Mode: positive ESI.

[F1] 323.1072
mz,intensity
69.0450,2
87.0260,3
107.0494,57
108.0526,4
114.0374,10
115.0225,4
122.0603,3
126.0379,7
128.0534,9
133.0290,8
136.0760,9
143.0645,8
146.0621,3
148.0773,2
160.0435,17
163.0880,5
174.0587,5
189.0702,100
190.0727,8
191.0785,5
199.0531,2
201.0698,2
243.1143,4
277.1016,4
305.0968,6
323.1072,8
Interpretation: Likely formula C15H18N2O4S ([M+H]+, ion C15H19N2O4S+). Observed at 0.4 min.
Peaks: 323.1072 = C15H19N2O4S+ precursor; 305.0968 = C15H17N2O3S+ (loss of H2O); 189.0702 = C7H13N2O2S+; 174.0587 = C7H12NO2S+; 163.0880 = C9H11N2O+; 160.0435 = C6H10NO2S+; 143.0645 = C6H11N2S+; 136.0760 = C8H10NO+; 133.0290 = C8H5O2+; 128.0534 = C6H10NS+; 126.0379 = C6H8NS+; 115.0225 = C5H7OS+; 114.0374 = C5H8NS+; 107.0494 = C7H7O+

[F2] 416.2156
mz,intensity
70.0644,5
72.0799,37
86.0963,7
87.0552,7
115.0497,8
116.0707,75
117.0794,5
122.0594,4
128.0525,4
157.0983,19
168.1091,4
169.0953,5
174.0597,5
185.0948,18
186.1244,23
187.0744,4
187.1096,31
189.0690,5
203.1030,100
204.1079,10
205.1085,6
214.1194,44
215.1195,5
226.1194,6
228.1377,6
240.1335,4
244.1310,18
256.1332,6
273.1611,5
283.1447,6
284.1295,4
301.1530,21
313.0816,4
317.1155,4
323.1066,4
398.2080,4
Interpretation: Likely formula C17H29N5O7 ([M+H]+, ion C17H30N5O7+). Likely class: Polypeptides. Observed at 0.7 min.
Ranked candidates for C17H29N5O7 [M+H]+: CC(C)C(NC(=O)CNC(=O)CN)C(=O)NC(CO)C(=O)N1CCCC1C(=O)O (in silico) (0.21); other (0.79)
Peaks: 398.2080 = C17H28N5O6+ (loss of H2O); 301.1530 = C12H21N4O5+; 273.1611 = C16H21N2O2+; 244.1310 = C10H18N3O4+; 226.1194 = C10H16N3O3+; 215.1195 = C13H15N2O+; 214.1194 = C9H16N3O3+; 203.1030 = C8H15N2O4+; 187.1096 = C8H15N2O3+; 186.1244 = C8H16N3O2+; 157.0983 = C7H13N2O2+; 116.0707 = C5H10NO2+; 115.0497 = C4H7N2O2+; 87.0552 = C3H7N2O+; 86.0963 = C5H12N+; 72.0799 = C4H10N+; 70.0644 = C4H8N+

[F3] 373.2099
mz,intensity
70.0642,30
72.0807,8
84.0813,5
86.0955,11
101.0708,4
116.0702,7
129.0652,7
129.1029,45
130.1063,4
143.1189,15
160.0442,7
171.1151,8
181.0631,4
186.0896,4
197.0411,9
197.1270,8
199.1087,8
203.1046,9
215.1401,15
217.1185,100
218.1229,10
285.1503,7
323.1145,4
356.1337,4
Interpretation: Likely formula C16H28N4O6 ([M+H]+, ion C16H29N4O6+). Observed at 0.7 min.
Peaks: 217.1185 = C9H17N2O4+; 215.1401 = C10H19N2O3+; 203.1046 = C8H15N2O4+; 199.1087 = C9H15N2O3+; 197.1270 = C5H17N4O4+; 181.0631 = C8H9N2O3+; 171.1151 = C8H15N2O2+; 143.1189 = C7H15N2O+; 129.1029 = C6H13N2O+; 129.0652 = C5H9N2O2+; 116.0702 = C5H10NO2+; 101.0708 = C4H9N2O+; 86.0955 = C5H12N+; 84.0813 = C5H10N+; 72.0807 = C4H10N+; 70.0642 = C4H8N+

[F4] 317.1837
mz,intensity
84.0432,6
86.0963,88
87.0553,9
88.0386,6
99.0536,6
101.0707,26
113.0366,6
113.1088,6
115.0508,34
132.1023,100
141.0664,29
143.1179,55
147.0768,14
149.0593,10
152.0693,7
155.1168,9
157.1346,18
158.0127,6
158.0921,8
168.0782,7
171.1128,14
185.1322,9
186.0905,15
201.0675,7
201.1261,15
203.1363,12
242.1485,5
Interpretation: Likely formula C13H24N4O5 ([M+H]+, ion C13H25N4O5+). Observed at 0.8 min.
Peaks: 242.1485 = C11H20N3O3+ (loss of C2H5NO2); 201.1261 = C9H17N2O3+; 171.1128 = C8H15N2O2+; 168.0782 = C7H10N3O2+; 158.0921 = C6H12N3O2+; 157.1346 = C8H17N2O+; 149.0593 = C9H9O2+; 147.0768 = C5H11N2O3+; 143.1179 = C7H15N2O+; 141.0664 = C6H9N2O2+; 132.1023 = C6H14NO2+; 115.0508 = C4H7N2O2+; 113.1088 = C6H13N2+; 113.0366 = C4H5N2O2+; 101.0707 = C4H9N2O+; 87.0553 = C3H7N2O+; 86.0963 = C5H12N+

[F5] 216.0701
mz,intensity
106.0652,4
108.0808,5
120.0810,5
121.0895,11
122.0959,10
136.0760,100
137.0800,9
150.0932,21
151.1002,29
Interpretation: Likely formula C9H13NO3S ([M+H]+, ion C9H14NO3S+). Likely class: Pyridines and derivatives. Observed at 0.8 min.
Ranked candidates for C9H13NO3S [M+H]+: (4-methoxy-3,5-dimethyl-2-pyridinyl)methanesulfinic acid, COc1c(C)cnc(CS(=O)O)c1C (0.14); other (0.86)
Peaks: 150.0932 = C9H12NO+ (loss of H2O2S); 136.0760 = C8H10NO+ (loss of CH4O2S); 122.0959 = C8H12N+ (loss of CH2O3S); 120.0810 = C8H10N+ (loss of CH4O3S); 108.0808 = C7H10N+

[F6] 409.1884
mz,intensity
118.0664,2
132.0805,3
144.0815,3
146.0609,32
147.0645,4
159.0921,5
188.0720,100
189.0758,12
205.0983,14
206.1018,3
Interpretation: Composition C22H25N4O4+; not identified further. Observed at 0.9 min.
Ranked candidates for C11H12N2O2 [2M+H]+: Tryptophan, NC(Cc1c[nH]c2ccccc12)C(=O)O (0.30); other (0.70)
Peaks: 205.0983 = C11H13N2O2+; 188.0720 = C11H10NO2+; 159.0921 = C10H11N2+; 146.0609 = C9H8NO+

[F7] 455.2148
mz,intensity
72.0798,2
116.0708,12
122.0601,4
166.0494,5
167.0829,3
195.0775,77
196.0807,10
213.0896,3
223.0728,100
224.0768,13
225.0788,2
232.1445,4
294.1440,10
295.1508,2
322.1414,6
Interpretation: Not annotated. Observed at 1.2 min.

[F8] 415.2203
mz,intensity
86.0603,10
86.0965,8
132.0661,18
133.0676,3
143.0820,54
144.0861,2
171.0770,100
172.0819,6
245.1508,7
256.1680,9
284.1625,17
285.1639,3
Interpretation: Likely formula C18H30N4O7 ([M+H]+, ion C18H31N4O7+). Observed at 1.2 min.
Ranked candidates for C18H30N4O7 [M+H]+: CC(C)CC(NC(=O)CNC(=O)C1CC(O)CN1)C(=O)N1CC(O)CC1C(=O)O (in silico) (0.07); CC(=O)NC(C)C(=O)NCC(=O)NC(CC(C)C)C(=O)N1CC(O)CC1C(=O)O (in silico) (0.03); other (0.90)
Peaks: 284.1625 = C13H22N3O4+; 256.1680 = C12H22N3O3+; 245.1508 = C11H21N2O4+; 171.0770 = C7H11N2O3+; 143.0820 = C6H11N2O2+; 132.0661 = C5H10NO3+; 86.0965 = C5H12N+; 86.0603 = C4H8NO+

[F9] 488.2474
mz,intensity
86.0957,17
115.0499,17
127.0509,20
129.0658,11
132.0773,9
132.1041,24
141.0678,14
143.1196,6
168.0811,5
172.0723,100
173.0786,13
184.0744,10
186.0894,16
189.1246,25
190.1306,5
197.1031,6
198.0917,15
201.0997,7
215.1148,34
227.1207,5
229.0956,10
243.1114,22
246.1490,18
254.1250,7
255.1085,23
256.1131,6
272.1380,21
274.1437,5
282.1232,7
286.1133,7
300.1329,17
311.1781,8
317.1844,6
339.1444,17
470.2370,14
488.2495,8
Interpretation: Likely formula C19H33N7O8 ([M+H]+, ion C19H34N7O8+). Likely class: Polypeptides. Observed at 1.2 min.
Peaks: 488.2495 = C19H34N7O8+ precursor; 470.2370 = C19H32N7O7+ (loss of H2O); 227.1207 = C14H15N2O+; 215.1148 = C8H15N4O3+; 201.0997 = C7H13N4O3+; 198.0917 = C13H12NO+; 189.1246 = C8H17N2O3+; 172.0723 = C6H10N3O3+; 168.0811 = C12H10N+; 143.1196 = C7H15N2O+; 141.0678 = C6H9N2O2+; 132.1041 = C6H14NO2+; 132.0773 = C4H10N3O2+; 129.0658 = C5H9N2O2+; 127.0509 = C5H7N2O2+; 115.0499 = C4H7N2O2+; 86.0957 = C5H12N+

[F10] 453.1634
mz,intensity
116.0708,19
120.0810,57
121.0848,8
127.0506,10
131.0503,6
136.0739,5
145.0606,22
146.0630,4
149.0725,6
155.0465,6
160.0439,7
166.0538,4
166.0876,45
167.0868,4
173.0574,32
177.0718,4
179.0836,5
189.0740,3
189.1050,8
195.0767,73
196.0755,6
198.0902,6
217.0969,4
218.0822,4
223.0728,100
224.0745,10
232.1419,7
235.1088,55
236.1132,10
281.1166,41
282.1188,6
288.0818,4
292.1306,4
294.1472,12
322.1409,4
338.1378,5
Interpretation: Likely formula C19H24N4O9 ([M+H]+, ion C19H25N4O9+). Observed at 1.5 min.
Ranked candidates for C19H24N4O9 [M+H]+: NC(CC(=O)O)C(=O)NCC(=O)NC(CC(=O)O)C(=O)NC(Cc1ccccc1)C(=O)O (in silico) (0.08); NCC(=O)NC(CC(=O)O)C(=O)NC(CC(=O)O)C(=O)NC(Cc1ccccc1)C(=O)O (in silico) (0.07); other (0.85)
Peaks: 338.1378 = C15H20N3O6+; 322.1409 = C15H20N3O5+; 294.1472 = C14H20N3O4+; 292.1306 = C14H18N3O4+; 288.0818 = C10H14N3O7+; 235.1088 = C12H15N2O3+; 223.0728 = C10H11N2O4+; 218.0822 = C12H12NO3+; 217.0969 = C12H13N2O2+; 196.0755 = C13H10NO+; 195.0767 = C9H11N2O3+; 189.1050 = C11H13N2O+; 179.0836 = C9H11N2O2+; 173.0574 = C6H9N2O4+; 167.0868 = C13H11+; 166.0876 = C9H12NO2+; 155.0465 = C6H7N2O3+; 149.0725 = C8H9N2O+; 145.0606 = C5H9N2O3+; 131.0503 = C9H7O+; 127.0506 = C5H7N2O2+; 120.0810 = C8H10N+; 116.0708 = C5H10NO2+

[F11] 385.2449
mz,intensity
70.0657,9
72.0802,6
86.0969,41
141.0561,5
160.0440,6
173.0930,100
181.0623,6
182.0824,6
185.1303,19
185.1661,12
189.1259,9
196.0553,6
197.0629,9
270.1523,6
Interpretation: Likely formula C18H32N4O5 ([M+H]+, ion C18H33N4O5+). Observed at 1.5 min.
Ranked candidates for C18H32N4O5 [M+H]+: CC(C)CC(NC(=O)C(N)C(C)C)C(=O)N1CCCC1C(=O)NCC(=O)O (0.27); CCC(C)C(NC(=O)C(N)C(C)C)C(=O)N1CCCC1C(=O)NCC(=O)O (in silico) (0.08); CC(C)CC(N)C(=O)NC(C(=O)N1CCCC1C(=O)NCC(=O)O)C(C)C (in silico) (0.03); CCC(C)C(N)C(=O)NC(C(=O)N1CCCC1C(=O)NCC(=O)O)C(C)C (in silico) (0.03); other (0.59)
Peaks: 270.1523 = C17H20NO2+; 189.1259 = C8H17N2O3+; 185.1661 = C10H21N2O+; 185.1303 = C9H17N2O2+; 182.0824 = C9H12NO3+; 181.0623 = C8H9N2O3+; 173.0930 = C7H13N2O3+; 141.0561 = C7H9O3+; 86.0969 = C5H12N+; 72.0802 = C4H10N+; 70.0657 = C4H8N+

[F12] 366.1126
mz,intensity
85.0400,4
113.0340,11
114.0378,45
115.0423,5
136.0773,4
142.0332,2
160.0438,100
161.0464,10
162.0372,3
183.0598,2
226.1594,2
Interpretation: Likely formula C16H19N3O5S ([M+H]+, ion C16H20N3O5S+). Observed at 1.6 min.
Ranked candidates for C16H19N3O5S [M+H]+: amoxicillin diketopiperazine, CC1(C)SC(C2NC(=O)C(c3ccc(O)cc3)NC2=O)NC1C(=O)O (0.18); other (0.82)
Peaks: 160.0438 = C6H10NO2S+; 136.0773 = C8H10NO+; 114.0378 = C5H8NS+; 113.0340 = C4H5N2O2+

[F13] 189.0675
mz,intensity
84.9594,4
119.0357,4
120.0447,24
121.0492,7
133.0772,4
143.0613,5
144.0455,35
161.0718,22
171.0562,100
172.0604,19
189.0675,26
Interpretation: Likely formula C10H8N2O2 ([M+H]+, ion C10H9N2O2+). Observed at 1.6 min.
Peaks: 189.0675 = C10H9N2O2+ precursor; 171.0562 = C10H7N2O+ (loss of H2O); 161.0718 = C9H9N2O+ (loss of CO); 144.0455 = C9H6NO+ (loss of CH3NO); 143.0613 = C9H7N2+ (loss of CH2O2); 120.0447 = C7H6NO+ (loss of C3H3NO)

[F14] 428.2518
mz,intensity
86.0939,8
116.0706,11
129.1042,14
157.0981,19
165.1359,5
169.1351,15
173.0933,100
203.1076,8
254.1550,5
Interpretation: Likely formula C19H33N5O6 ([M+H]+, ion C19H34N5O6+). Likely class: Polypeptides. Observed at 2.2 min.
Ranked candidates for C19H33N5O6 [M+H]+: CC(C)C(NC(=O)CN)C(=O)NC(C(=O)NCC(=O)N1CCCC1C(=O)O)C(C)C (in silico) (0.17); CC(C)C(N)C(=O)NCC(=O)NC(C(=O)NCC(=O)N1CCCC1C(=O)O)C(C)C (in silico) (0.05); other (0.78)
Peaks: 254.1550 = C17H20NO+; 203.1076 = C13H15O2+; 173.0933 = C7H13N2O3+; 169.1351 = C9H17N2O+; 165.1359 = C5H17N4O2+; 157.0981 = C7H13N2O2+; 129.1042 = C6H13N2O+; 116.0706 = C5H10NO2+

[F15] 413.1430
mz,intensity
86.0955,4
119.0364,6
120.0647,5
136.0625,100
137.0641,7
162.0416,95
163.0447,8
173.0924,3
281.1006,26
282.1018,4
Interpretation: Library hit: N6-Threonylcarbamoyladenosine; C15H20N6O8; [M+H]+; CC(O)C(NC(=O)Nc1ncnc2c1ncn2C1OC(CO)C(O)C1O)C(=O)O. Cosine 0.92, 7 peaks. Observed at 2.3 min.
Peaks: 281.1006 = C10H13N6O4+ (*n1cnc2c(NC(=O)NC(C(=O)O)C(C)O)ncnc21); 119.0364 = C5H3N4+

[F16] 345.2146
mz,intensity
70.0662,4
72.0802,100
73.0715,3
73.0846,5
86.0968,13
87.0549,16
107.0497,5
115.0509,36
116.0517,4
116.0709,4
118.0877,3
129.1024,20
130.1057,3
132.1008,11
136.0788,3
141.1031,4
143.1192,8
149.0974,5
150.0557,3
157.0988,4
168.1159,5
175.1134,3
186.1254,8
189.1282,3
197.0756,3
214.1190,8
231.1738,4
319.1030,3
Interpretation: Likely formula C15H28N4O5 ([M+H]+, ion C15H29N4O5+). Observed at 2.4 min.
Ranked candidates for C15H28N4O5 [M+H]+: Val-Asn-Ile, CCC(C)C(NC(=O)C(CC(N)=O)NC(=O)C(N)C(C)C)C(=O)O (0.17); Val-Asn-Leu, CC(C)CC(NC(=O)C(CC(N)=O)NC(=O)C(N)C(C)C)C(=O)O (0.14); other (0.69)
Peaks: 214.1190 = C9H16N3O3+; 186.1254 = C8H16N3O2+; 157.0988 = C7H13N2O2+; 149.0974 = C10H13O+; 143.1192 = C7H15N2O+; 141.1031 = C7H13N2O+; 129.1024 = C6H13N2O+; 115.0509 = C4H7N2O2+; 107.0497 = C7H7O+; 87.0549 = C3H7N2O+; 86.0968 = C5H12N+; 72.0802 = C4H10N+

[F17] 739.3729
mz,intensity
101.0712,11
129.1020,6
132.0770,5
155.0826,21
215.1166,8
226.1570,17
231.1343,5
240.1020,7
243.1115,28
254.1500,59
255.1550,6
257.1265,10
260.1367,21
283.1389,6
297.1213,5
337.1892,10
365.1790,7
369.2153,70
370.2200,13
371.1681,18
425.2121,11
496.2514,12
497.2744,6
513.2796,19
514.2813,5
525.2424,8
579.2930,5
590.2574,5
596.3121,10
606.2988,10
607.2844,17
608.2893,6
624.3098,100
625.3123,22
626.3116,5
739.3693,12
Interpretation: Unknown. Observed at 2.5 min.

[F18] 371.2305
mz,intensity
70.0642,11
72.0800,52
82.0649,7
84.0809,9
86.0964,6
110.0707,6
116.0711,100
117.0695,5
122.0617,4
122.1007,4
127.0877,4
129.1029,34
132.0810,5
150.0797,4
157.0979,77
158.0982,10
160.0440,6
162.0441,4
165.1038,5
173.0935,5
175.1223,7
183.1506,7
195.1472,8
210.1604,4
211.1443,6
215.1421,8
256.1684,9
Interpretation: Likely formula C17H30N4O5 ([M+H]+, ion C17H31N4O5+). Observed at 2.6 min.
Ranked candidates for C17H30N4O5 [M+H]+: CC(C)C(N)C(=O)NCC(=O)NC(C(=O)N1CCCC1C(=O)O)C(C)C (in silico) (0.16); CC(C)C(NC(=O)CN)C(=O)NC(C(=O)N1CCCC1C(=O)O)C(C)C (in silico) (0.04); other (0.80)
Peaks: 256.1684 = C12H22N3O3+; 211.1443 = C11H19N2O2+; 195.1472 = C6H19N4O3+; 183.1506 = C10H19N2O+; 175.1223 = C11H15N2+; 173.0935 = C7H13N2O3+; 165.1038 = C9H13N2O+; 158.0982 = C11H12N+; 157.0979 = C7H13N2O2+; 132.0810 = C9H10N+; 129.1029 = C6H13N2O+; 122.0617 = C7H8NO+; 117.0695 = C9H9+; 116.0711 = C5H10NO2+; 110.0707 = C5H8N3+; 86.0964 = C5H12N+; 84.0809 = C5H10N+; 82.0649 = C5H8N+; 72.0800 = C4H10N+; 70.0642 = C4H8N+

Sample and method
Organism: Acinonyx jubatus
Instrument: maXis
Run details: treatment: beef-only diet; method: C18 UHPLC, maXis Q-TOF, positive mode; material: feces; extract: 50% methanol
Dataset: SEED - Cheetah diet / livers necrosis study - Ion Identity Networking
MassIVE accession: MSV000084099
